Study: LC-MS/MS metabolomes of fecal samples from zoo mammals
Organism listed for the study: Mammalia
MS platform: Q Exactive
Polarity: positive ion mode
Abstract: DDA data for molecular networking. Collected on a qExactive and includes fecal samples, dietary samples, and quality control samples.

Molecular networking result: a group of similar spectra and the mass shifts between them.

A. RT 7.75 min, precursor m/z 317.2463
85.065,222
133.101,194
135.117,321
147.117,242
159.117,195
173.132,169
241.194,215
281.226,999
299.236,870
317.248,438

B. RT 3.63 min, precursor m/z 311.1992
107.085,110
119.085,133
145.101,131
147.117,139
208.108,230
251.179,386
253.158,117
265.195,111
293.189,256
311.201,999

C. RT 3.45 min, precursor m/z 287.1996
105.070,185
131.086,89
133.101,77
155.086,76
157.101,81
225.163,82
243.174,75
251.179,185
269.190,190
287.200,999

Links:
A = C +C2H6 (30.047)
B = C +C2 (24.000)

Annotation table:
A: Level 3: C21H32O2 | [M+H]+ | pregnenolone or isomer | CC(=O)C1CCC2C3CC=C4CC(O)CCC4(C)C3CCC12C. (Steroids and steroid derivatives)
C: The ion is C19H27O2+.
B: The ion is C21H27O2+.
